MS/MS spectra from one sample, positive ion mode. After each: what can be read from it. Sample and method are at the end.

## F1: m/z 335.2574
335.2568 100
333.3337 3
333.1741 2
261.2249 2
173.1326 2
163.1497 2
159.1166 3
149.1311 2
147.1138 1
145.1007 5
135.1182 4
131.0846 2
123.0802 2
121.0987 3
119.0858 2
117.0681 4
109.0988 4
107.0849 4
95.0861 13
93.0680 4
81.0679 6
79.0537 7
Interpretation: Composition C21H35O3+; not identified further. It comes off at 506 s.
Fragment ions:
  m/z 335.2568 C21H35O3+ precursor
  m/z 173.1326 C13H17+ loss of C8H18O3
  m/z 159.1166 C12H15+ loss of C9H20O3
  m/z 149.1311 C11H17+ loss of C10H18O3
  m/z 145.1007 C11H13+ loss of C10H22O3
  m/z 131.0846 C10H11+
  m/z 123.0802 C8H11O+
  m/z 119.0858 C9H11+
  m/z 107.0849 C8H11+
  m/z 95.0861 C7H11+
  m/z 79.0537 C6H7+
Structure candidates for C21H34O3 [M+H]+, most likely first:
  7% 11-Keto-pregnanediol, CC(O)C1CCC2C3CCC4CC(O)CCC4(C)C3C(=O)CC12C
  6% oxiran-2-ylmethyl (9Z,12Z,15Z)-octadeca-9,12,15-trienoate, CCC=CCC=CCC=CCCCCCCCC(=O)OCC1CO1
  87% none of these

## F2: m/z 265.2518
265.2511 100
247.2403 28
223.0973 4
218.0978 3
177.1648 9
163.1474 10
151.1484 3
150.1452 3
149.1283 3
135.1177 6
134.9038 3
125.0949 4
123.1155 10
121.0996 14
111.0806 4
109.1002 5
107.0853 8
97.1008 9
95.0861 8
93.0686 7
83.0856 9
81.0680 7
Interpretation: Composition C18H33O+; not identified further. It comes off at 507 s.
Fragment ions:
  m/z 265.2511 C18H33O+ precursor
  m/z 247.2403 C18H31+ loss of H2O
  m/z 163.1474 C12H19+ loss of C6H14O
  m/z 151.1484 C11H19+ loss of C7H14O
  m/z 125.0949 C8H13O+ loss of C10H20
  m/z 123.1155 C9H15+ loss of C9H18O
  m/z 111.0806 C7H11O+ loss of C11H22
  m/z 109.1002 C8H13+ loss of C10H20O
  m/z 107.0853 C8H11+ loss of C10H22O
  m/z 97.1008 C7H13+ loss of C11H20O
  m/z 95.0861 C7H11+ loss of C11H22O
  m/z 93.0686 C7H9+ loss of C11H24O
  m/z 83.0856 C6H11+ loss of C12H22O

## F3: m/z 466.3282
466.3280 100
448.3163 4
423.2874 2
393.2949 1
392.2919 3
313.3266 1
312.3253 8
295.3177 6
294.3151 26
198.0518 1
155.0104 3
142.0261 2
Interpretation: Composition C23H49NO6P+; not identified further. Likely class: Glycerophospholipids. It comes off at 517 s.
Fragment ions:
  m/z 466.3280 C23H49NO6P+ precursor
  m/z 448.3163 C23H47NO5P+ loss of H2O
  m/z 423.2874 C21H44O6P+ loss of C2H5N
  m/z 392.2919 C20H43NO4P+ loss of C3H6O2
  m/z 312.3253 C20H42NO+ loss of C3H7O5P
  m/z 294.3151 C20H40N+ loss of C3H9O6P
  m/z 198.0518 C5H13NO5P+
  m/z 155.0104 C3H8O5P+
  m/z 142.0261 C2H9NO4P+

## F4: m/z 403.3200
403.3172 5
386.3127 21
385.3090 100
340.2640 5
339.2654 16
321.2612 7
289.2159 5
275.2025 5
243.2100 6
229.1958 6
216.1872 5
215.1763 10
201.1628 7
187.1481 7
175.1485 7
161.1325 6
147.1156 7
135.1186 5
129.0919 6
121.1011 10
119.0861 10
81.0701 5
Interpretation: Composition C26H43O3+; not identified further. Likely class: Steroids and steroid derivatives. It comes off at 517 s.
Fragment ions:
  m/z 403.3172 C26H43O3+ precursor
  m/z 385.3090 C26H41O2+ loss of H2O
  m/z 339.2654 C24H35O+ loss of C2H8O2
  m/z 289.2159 C19H29O2+ loss of C7H14O
  m/z 243.2100 C18H27+ loss of C8H16O3
  m/z 201.1628 C15H21+
  m/z 187.1481 C14H19+
  m/z 161.1325 C12H17+
  m/z 147.1156 C11H15+
  m/z 121.1011 C9H13+
  m/z 81.0701 C6H9+

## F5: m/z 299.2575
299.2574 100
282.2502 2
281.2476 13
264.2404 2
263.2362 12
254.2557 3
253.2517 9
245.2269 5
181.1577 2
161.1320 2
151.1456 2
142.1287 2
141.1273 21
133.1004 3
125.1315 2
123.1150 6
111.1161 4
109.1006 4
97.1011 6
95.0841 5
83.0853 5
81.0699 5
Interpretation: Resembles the [M+H]+ spectrum of FA 18:2 (m/z 281.2475); the precursor differs by +H2O. Ion formula C18H35O3+. Treat the relationship as a lead only. It comes off at 523 s.
Fragment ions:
  m/z 299.2574 C18H35O3+ precursor
  m/z 281.2476 C18H33O2+ loss of H2O
  m/z 263.2362 C18H31O+ loss of 2 H2O
  m/z 181.1577 C12H21O+ loss of C6H14O2
  m/z 161.1320 C12H17+ loss of C6H18O3
  m/z 141.1273 C9H17O+ loss of C9H18O2
  m/z 133.1004 C10H13+ loss of C8H22O3
  m/z 125.1315 C9H17+ loss of C9H18O3
  m/z 111.1161 C8H15+ loss of C10H20O3
  m/z 109.1006 C8H13+ loss of C10H22O3
  m/z 97.1011 C7H13+
  m/z 83.0853 C6H11+
  m/z 81.0699 C6H9+

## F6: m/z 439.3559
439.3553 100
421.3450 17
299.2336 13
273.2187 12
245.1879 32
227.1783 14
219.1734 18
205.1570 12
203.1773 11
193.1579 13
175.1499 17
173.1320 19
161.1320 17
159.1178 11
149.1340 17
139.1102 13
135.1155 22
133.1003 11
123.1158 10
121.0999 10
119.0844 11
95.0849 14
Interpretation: Composition C30H47O2+; not identified further. It comes off at 524 s.
Fragment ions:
  m/z 439.3553 C30H47O2+ precursor
  m/z 421.3450 C30H45O+ loss of H2O
  m/z 245.1879 C17H25O+ loss of C13H22O
  m/z 227.1783 C17H23+
  m/z 219.1734 C15H23O+
  m/z 205.1570 C14H21O+
  m/z 193.1579 C13H21O+
  m/z 173.1320 C13H17+
  m/z 161.1320 C12H17+
  m/z 139.1102 C9H15O+
  m/z 135.1155 C10H15+
  m/z 133.1003 C10H13+
  m/z 123.1158 C9H15+
  m/z 121.0999 C9H13+
  m/z 119.0844 C9H11+
  m/z 95.0849 C7H11+

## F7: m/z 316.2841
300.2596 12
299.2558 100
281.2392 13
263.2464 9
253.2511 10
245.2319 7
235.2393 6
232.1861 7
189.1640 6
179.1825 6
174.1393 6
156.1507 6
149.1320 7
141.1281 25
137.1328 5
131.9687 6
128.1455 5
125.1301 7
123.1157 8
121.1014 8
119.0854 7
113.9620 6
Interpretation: Composition C18H38NO3+; not identified further. It comes off at 526 s.
Fragment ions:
  m/z 299.2558 C18H35O3+ loss of NH3
  m/z 253.2511 C17H33O+ loss of CH5NO2
  m/z 149.1320 C11H17+ loss of C7H21NO3
  m/z 137.1328 C10H17+ loss of C8H21NO3
  m/z 123.1157 C9H15+ loss of C9H23NO3
  m/z 121.1014 C9H13+ loss of C9H25NO3
  m/z 119.0854 C9H11+ loss of C9H27NO3
Structure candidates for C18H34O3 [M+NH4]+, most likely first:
  30% FA 18:1+1O, CCCCCCCCC1OC1CCCCCCCC(=O)O
  8% 12-Oxooctadecanoic acid, CCCCCCC(=O)CCCCCCCCCCC(=O)O
  5% 10-Oxooctadecanoic acid, CCCCCCCCC(=O)CCCCCCCCC(=O)O
  4% 13-oxo-octadecanoic acid, CCCCCC(=O)CCCCCCCCCCCC(=O)O
  3% 4-Oxooctadecanoic acid, CCCCCCCCCCCCCCC(=O)CCC(=O)O
  50% none of these

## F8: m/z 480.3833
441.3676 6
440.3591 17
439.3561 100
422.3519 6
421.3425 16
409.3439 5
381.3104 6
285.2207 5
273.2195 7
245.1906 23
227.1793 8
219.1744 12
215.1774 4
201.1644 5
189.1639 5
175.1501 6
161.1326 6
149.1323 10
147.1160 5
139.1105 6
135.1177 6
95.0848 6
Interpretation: Composition C32H50NO2+; not identified further. Another ion of the same compound would help confirm this. It comes off at 527 s.
Fragment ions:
  m/z 439.3561 C30H47O2+ loss of C2H3N
  m/z 409.3439 C29H45O+ loss of C3H5NO
  m/z 285.2207 C20H29O+ loss of C12H21NO
  m/z 273.2195 C19H29O+
  m/z 227.1793 C17H23+
  m/z 219.1744 C15H23O+
  m/z 189.1639 C14H21+
  m/z 161.1326 C12H17+
  m/z 149.1323 C11H17+
  m/z 147.1160 C11H15+
  m/z 139.1105 C9H15O+
  m/z 95.0848 C7H11+

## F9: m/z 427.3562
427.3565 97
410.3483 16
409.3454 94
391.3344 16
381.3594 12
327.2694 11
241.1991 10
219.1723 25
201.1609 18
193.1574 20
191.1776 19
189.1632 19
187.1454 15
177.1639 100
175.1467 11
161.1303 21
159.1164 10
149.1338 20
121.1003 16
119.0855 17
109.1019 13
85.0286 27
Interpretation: Composition C29H47O2+; not identified further. It comes off at 532 s.
Fragment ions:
  m/z 427.3565 C29H47O2+ precursor
  m/z 409.3454 C29H45O+ loss of H2O
  m/z 391.3344 C29H43+ loss of 2 H2O
  m/z 193.1574 C13H21O+
  m/z 189.1632 C14H21+
  m/z 177.1639 C13H21+
  m/z 175.1467 C13H19+
  m/z 159.1164 C12H15+
  m/z 121.1003 C9H13+
  m/z 119.0855 C9H11+
  m/z 85.0286 C4H5O2+

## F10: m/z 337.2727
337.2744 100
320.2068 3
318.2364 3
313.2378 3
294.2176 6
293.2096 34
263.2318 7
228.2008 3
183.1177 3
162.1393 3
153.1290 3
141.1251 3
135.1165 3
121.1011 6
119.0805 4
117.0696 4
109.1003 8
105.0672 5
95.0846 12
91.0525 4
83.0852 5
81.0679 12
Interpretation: Composition C21H37O3+; not identified further. It comes off at 537 s.
Fragment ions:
  m/z 337.2744 C21H37O3+ precursor
  m/z 294.2176 C18H30O3+•
  m/z 293.2096 C18H29O3+ loss of C3H8
  m/z 135.1165 C10H15+
  m/z 121.1011 C9H13+
  m/z 117.0696 C9H9+
  m/z 109.1003 C8H13+
  m/z 95.0846 C7H11+
  m/z 83.0852 C6H11+

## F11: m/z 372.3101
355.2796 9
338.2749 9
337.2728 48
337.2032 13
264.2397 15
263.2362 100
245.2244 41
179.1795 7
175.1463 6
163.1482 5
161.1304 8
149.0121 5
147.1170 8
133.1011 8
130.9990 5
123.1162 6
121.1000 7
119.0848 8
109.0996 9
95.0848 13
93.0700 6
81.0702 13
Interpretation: Level 3: C21H38O4 | [M+NH4]+ | MG 18:2 or isomer. It comes off at 541 s.
Fragment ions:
  m/z 337.2728 C21H37O3+ loss of H2O + NH3
  m/z 263.2362 C18H31O+ loss of C3H11NO3
  m/z 245.2244 C18H29+ loss of C3H13NO4
  m/z 179.1795 C13H23+ loss of C8H19NO4
  m/z 163.1482 C12H19+
  m/z 147.1170 C11H15+
  m/z 133.1011 C10H13+
  m/z 123.1162 C9H15+
  m/z 121.1000 C9H13+
  m/z 119.0848 C9H11+
  m/z 95.0848 C7H11+
  m/z 93.0700 C7H9+
  m/z 81.0702 C6H9+

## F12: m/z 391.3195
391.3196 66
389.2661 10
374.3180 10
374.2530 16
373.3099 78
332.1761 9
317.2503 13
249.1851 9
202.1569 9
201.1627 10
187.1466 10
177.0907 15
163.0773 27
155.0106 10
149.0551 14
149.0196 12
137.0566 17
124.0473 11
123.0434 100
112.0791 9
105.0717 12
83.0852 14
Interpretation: Composition C25H43O3+; not identified further. It comes off at 547 s.
Fragment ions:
  m/z 391.3196 C25H43O3+ precursor
  m/z 374.3180 C25H42O2+•
  m/z 373.3099 C25H41O2+ loss of H2O
  m/z 249.1851 C16H25O2+ loss of C9H18O
  m/z 201.1627 C15H21+ loss of C10H22O3
  m/z 187.1466 C14H19+
  m/z 177.0907 C11H13O2+
  m/z 123.0434 C7H7O2+
  m/z 83.0852 C6H11+

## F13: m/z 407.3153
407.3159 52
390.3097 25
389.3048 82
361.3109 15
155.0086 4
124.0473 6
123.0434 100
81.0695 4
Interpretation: Ion C25H43O4+, likely [M+H]+ of C25H42O4; structure open. It comes off at 554 s.
Fragment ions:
  m/z 407.3159 C25H43O4+ precursor
  m/z 389.3048 C25H41O3+ loss of H2O
  m/z 123.0434 C7H7O2+
  m/z 81.0695 C6H9+
Structure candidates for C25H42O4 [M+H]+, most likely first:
  10% O=C(O)CCCCCCCCCCCCCCCCCCc1cc(O)cc(O)c1 (in silico)
  90% none of these

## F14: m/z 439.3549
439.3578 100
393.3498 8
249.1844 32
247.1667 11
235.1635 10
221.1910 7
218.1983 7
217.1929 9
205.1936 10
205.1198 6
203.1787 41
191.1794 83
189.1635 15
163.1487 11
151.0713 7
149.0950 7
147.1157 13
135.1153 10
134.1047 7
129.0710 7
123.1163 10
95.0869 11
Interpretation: Composition C30H47O2+; not identified further. Likely class: Prenol lipids. It comes off at 563 s.
Fragment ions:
  m/z 439.3578 C30H47O2+ precursor
  m/z 393.3498 C29H45+ loss of CH2O2
  m/z 249.1844 C16H25O2+ loss of C14H22
  m/z 205.1936 C15H25+
  m/z 203.1787 C15H23+
  m/z 191.1794 C14H23+
  m/z 189.1635 C14H21+
  m/z 149.0950 C10H13O+
  m/z 147.1157 C11H15+
  m/z 135.1153 C10H15+
  m/z 123.1163 C9H15+

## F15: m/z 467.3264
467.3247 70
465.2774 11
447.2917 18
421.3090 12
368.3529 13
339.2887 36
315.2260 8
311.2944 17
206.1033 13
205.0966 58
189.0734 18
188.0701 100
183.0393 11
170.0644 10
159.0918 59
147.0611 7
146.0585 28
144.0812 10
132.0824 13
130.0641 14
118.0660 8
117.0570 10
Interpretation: C29H42N2O3, [M+H]+: FA 18:2 amide of tryptophan or an isomer (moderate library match). Double-bond position and branching are not determined. Class: N-acyl amide. It comes off at 570 s.
Fragment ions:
  m/z 467.3247 C29H43N2O3+ precursor
  m/z 206.1033 C11H14N2O2+•
  m/z 205.0966 C11H13N2O2+
  m/z 188.0701 C11H10NO2+
  m/z 159.0918 C10H11N2+
  m/z 146.0585 C9H8NO+
  m/z 130.0641 C9H8N+

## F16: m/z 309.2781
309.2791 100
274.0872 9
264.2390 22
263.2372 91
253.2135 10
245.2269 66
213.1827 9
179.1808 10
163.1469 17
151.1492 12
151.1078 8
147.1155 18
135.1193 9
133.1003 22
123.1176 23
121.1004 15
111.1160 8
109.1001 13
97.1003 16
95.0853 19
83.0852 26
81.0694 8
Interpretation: Composition C20H37O2+; not identified further. Likely class: Fatty Acyls. It comes off at 584 s.
Fragment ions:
  m/z 309.2791 C20H37O2+ precursor
  m/z 263.2372 C18H31O+ loss of C2H6O
  m/z 163.1469 C12H19+ loss of C8H18O2
  m/z 147.1155 C11H15+ loss of C9H22O2
  m/z 133.1003 C10H13+ loss of C10H24O2
  m/z 121.1004 C9H13+ loss of C11H24O2
  m/z 111.1160 C8H15+ loss of C12H22O2
  m/z 109.1001 C8H13+
  m/z 97.1003 C7H13+
  m/z 95.0853 C7H11+
  m/z 83.0852 C6H11+
  m/z 81.0694 C6H9+

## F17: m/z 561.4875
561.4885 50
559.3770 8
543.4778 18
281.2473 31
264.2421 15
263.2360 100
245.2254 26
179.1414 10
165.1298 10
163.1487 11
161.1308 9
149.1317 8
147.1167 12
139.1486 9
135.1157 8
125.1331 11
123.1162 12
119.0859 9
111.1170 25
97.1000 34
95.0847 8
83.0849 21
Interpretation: Composition C36H65O4+; not identified further. Likely class: Fatty Acyls. It comes off at 590 s.
Fragment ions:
  m/z 561.4885 C36H65O4+ precursor
  m/z 281.2473 C18H33O2+
  m/z 263.2360 C18H31O+
  m/z 245.2254 C18H29+
  m/z 179.1414 C12H19O+
  m/z 149.1317 C11H17+
  m/z 147.1167 C11H15+
  m/z 135.1157 C10H15+
  m/z 123.1162 C9H15+
  m/z 119.0859 C9H11+
  m/z 111.1170 C8H15+
  m/z 97.1000 C7H13+
  m/z 95.0847 C7H11+
  m/z 83.0849 C6H11+

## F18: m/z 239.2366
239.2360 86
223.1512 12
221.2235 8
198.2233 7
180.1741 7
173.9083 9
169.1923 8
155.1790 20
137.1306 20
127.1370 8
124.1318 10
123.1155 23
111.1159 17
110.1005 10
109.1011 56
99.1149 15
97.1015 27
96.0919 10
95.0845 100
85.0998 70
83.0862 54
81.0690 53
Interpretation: Composition C16H31O+; not identified further. May be an in-source fragment. It comes off at 618 s.
Fragment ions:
  m/z 239.2360 C16H31O+ precursor
  m/z 155.1790 C11H23+ loss of C5H8O
  m/z 123.1155 C9H15+ loss of C7H16O
  m/z 111.1159 C8H15+ loss of C8H16O
  m/z 109.1011 C8H13+ loss of C8H18O
  m/z 97.1015 C7H13+ loss of C9H18O
  m/z 95.0845 C7H11+ loss of C9H20O
  m/z 81.0690 C6H9+ loss of C10H22O

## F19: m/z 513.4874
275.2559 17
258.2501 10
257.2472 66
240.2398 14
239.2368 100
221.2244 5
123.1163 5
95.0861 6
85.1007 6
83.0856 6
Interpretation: Composition C32H65O4+; not identified further. Likely class: Fatty Acyls. It comes off at 618 s.
Fragment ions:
  m/z 275.2559 C16H35O3+
  m/z 257.2472 C16H33O2+
  m/z 239.2368 C16H31O+
  m/z 123.1163 C9H15+
  m/z 95.0861 C7H11+
  m/z 85.1007 C6H13+
  m/z 83.0856 C6H11+

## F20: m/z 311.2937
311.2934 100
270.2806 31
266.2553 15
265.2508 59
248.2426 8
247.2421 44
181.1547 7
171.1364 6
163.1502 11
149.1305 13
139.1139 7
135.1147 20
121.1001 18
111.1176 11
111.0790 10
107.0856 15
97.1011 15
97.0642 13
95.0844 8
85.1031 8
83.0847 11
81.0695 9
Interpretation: Ion C20H39O2+, likely [M+H]+ of C20H38O2; structure open. Likely class: Fatty Acyls. It comes off at 620 s.
Fragment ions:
  m/z 311.2934 C20H39O2+ precursor
  m/z 265.2508 C18H33O+ loss of C2H6O
  m/z 247.2421 C18H31+ loss of C2H8O2
  m/z 171.1364 C10H19O2+ loss of C10H20
  m/z 121.1001 C9H13+ loss of C11H26O2
  m/z 111.0790 C7H11O+
  m/z 107.0856 C8H11+
  m/z 97.1011 C7H13+
  m/z 97.0642 C6H9O+
  m/z 95.0844 C7H11+
  m/z 83.0847 C6H11+
  m/z 81.0695 C6H9+

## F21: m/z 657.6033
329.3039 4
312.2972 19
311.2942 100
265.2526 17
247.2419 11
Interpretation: Composition C40H81O6+; not identified further. Likely class: Fatty Acyls. It comes off at 622 s.
Fragment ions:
  m/z 329.3039 C20H41O3+
  m/z 311.2942 C20H39O2+
  m/z 265.2526 C18H33O+
  m/z 247.2419 C18H31+

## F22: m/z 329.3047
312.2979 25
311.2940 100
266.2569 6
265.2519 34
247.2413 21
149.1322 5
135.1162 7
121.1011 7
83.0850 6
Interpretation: Level 3: related to the [M+H]+ ion of Methyl 12-hydroxyoctadecanoate, CCCCCCC(O)CCCCCCCCCCC(=O)OC, with +CH2 (+14.0157 Da). Ion C20H41O3+, neutral C20H40O3. Probably one more CH2 (methylated form or homolog); the site is not known. The formula is firmer than the structure. It comes off at 623 s.
Fragment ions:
  m/z 311.2940 C20H39O2+ loss of H2O
  m/z 265.2519 C18H33O+ loss of C2H8O2
  m/z 247.2413 C18H31+ loss of C2H10O3
  m/z 149.1322 C11H17+ loss of C9H24O3
  m/z 135.1162 C10H15+ loss of C10H26O3
  m/z 121.1011 C9H13+
  m/z 83.0850 C6H11+

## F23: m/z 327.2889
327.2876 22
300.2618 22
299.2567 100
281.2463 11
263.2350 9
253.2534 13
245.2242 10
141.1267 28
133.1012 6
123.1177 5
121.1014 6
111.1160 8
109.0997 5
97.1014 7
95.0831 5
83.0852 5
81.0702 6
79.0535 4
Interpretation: Ion C20H39O3+, likely [M+H]+ of C20H38O3; structure open. It comes off at 635 s.
Fragment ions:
  m/z 327.2876 C20H39O3+ precursor
  m/z 299.2567 C18H35O3+ loss of C2H4
  m/z 281.2463 C18H33O2+ loss of C2H6O
  m/z 263.2350 C18H31O+ loss of C2H8O2
  m/z 245.2242 C18H29+ loss of C2H10O3
  m/z 141.1267 C9H17O+ loss of C11H22O2
  m/z 133.1012 C10H13+ loss of C10H26O3
  m/z 121.1014 C9H13+
  m/z 111.1160 C8H15+
  m/z 97.1014 C7H13+
  m/z 83.0852 C6H11+
  m/z 81.0702 C6H9+
  m/z 79.0535 C6H7+
Structure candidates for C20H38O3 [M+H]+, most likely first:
  25% ethyl 10-oxooctadecanoate, CCCCCCCCC(=O)CCCCCCCCC(=O)OCC
  75% none of these

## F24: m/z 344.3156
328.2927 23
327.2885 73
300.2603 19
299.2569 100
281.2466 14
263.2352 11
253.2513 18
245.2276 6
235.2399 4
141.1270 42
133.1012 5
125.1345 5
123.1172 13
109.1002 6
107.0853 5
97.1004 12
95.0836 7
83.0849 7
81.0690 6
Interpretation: Ion C20H42NO3+, likely [M+NH4]+ of C20H38O3; structure open. Likely class: Fatty Acyls. It comes off at 638 s.
Fragment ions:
  m/z 327.2885 C20H39O3+ loss of NH3
  m/z 299.2569 C18H35O3+ loss of C2H7N
  m/z 281.2466 C18H33O2+ loss of C2H9NO
  m/z 263.2352 C18H31O+ loss of C2H11NO2
  m/z 253.2513 C17H33O+ loss of C3H9NO2
  m/z 141.1270 C9H17O+
  m/z 133.1012 C10H13+
  m/z 123.1172 C9H15+
  m/z 109.1002 C8H13+
  m/z 107.0853 C8H11+
  m/z 97.1004 C7H13+
  m/z 83.0849 C6H11+
  m/z 81.0690 C6H9+
Structure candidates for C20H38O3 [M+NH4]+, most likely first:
  15% ethyl 10-oxooctadecanoate, CCCCCCCCC(=O)CCCCCCCCC(=O)OCC
  85% none of these

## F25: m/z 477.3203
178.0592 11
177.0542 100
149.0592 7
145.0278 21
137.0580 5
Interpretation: Composition C28H45O6+; not identified further. Likely class: Cinnamic acids and derivatives. It comes off at 655 s.
Fragment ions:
  m/z 177.0542 C10H9O3+
  m/z 149.0592 C9H9O2+
  m/z 145.0278 C9H5O2+

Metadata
Species: Mus musculus
Acquired on: Bruker impact HD (Q-TOF)
Preparation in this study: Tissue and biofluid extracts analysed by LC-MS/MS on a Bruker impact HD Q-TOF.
Time: embryonic day 17.5
Title: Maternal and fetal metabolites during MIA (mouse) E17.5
